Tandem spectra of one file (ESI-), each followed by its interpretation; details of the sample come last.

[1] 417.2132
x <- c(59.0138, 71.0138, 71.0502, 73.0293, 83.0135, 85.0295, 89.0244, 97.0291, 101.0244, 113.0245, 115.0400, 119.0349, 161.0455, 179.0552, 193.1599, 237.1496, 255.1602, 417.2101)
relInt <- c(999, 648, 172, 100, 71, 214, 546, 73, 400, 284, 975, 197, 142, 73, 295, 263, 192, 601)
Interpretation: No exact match. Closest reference: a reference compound, CC(CCC1C(C(=O)O)=CC(=O)CC1(C)C)OC1OC(CO)C(O)C(O)C1O ([M-H]- 401.1817), shifted by +16.0313 (+CH4). Likely C20H34O9, observed as [M-H]-. The scaffold is a hypothesis. Collision energy 27.5.
Peak formulas, by exact mass: 417.2101 C20H33O9- precursor; 237.1496 C14H21O3- (loss of C6H12O6); 193.1599 C13H21O-; 119.0349 C4H7O4-; 115.0400 C5H7O3-; 113.0245 C5H5O3-; 101.0244 C4H5O3-; 97.0291 C5H5O2-; 89.0244 C3H5O3-; 85.0295 C4H5O2-; 83.0135 C4H3O2-; 73.0293 C3H5O2-; 71.0502 C4H7O-; 71.0138 C3H3O2-; 59.0138 C2H3O2-

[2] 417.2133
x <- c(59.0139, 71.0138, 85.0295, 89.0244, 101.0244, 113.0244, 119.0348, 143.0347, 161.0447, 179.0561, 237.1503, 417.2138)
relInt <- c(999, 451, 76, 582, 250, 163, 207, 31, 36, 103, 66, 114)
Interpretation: Ion formula C20H33O9-; adduct and structure open. Collision energy 27.5.
Peak formulas, by exact mass: 417.2138 C20H33O9- precursor; 237.1503 C14H21O3- (loss of C6H12O6); 179.0561 C6H11O6-; 119.0348 C4H7O4-; 113.0244 C5H5O3-; 101.0244 C4H5O3-; 89.0244 C3H5O3-; 85.0295 C4H5O2-; 71.0138 C3H3O2-; 59.0139 C2H3O2-

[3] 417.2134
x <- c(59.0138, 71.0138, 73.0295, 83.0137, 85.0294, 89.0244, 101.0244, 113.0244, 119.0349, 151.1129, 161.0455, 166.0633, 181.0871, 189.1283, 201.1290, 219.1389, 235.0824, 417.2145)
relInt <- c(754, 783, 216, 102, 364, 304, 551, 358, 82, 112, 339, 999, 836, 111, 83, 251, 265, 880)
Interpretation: C20H33O9-; most likely C20H34O9 as [M-H]-. No structure assigned. Collision energy 27.5.
Peak formulas, by exact mass: 417.2145 C20H33O9- precursor; 235.0824 C9H15O7- (loss of C11H18O2); 219.1389 C14H19O2- (loss of C6H14O7); 201.1290 C14H17O-; 189.1283 C13H17O-; 181.0871 C10H13O3-; 166.0633 C9H10O3-•; 161.0455 C6H9O5-; 151.1129 C10H15O-; 119.0349 C4H7O4-; 113.0244 C5H5O3-; 101.0244 C4H5O3-; 89.0244 C3H5O3-; 85.0294 C4H5O2-; 83.0137 C4H3O2-; 73.0295 C3H5O2-; 71.0138 C3H3O2-; 59.0138 C2H3O2-
Chance of each structure for C19H32O7 [M+HCOO]-: 9-Hydroxy-7-megastigmen-3-one glucoside, CC(C=CC1C(C)CC(=O)CC1(C)C)OC1OC(CO)C(O)C(O)C1O (14%); CC1=CC(=O)CC(C)(C)C1CCC(C)OC1OC(CO)C(O)C(O)C1O (13%); something else (73%)

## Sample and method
Organism listed for the study: Taxus wallichiana var. chinensis
Instrument: Q Exactive
Data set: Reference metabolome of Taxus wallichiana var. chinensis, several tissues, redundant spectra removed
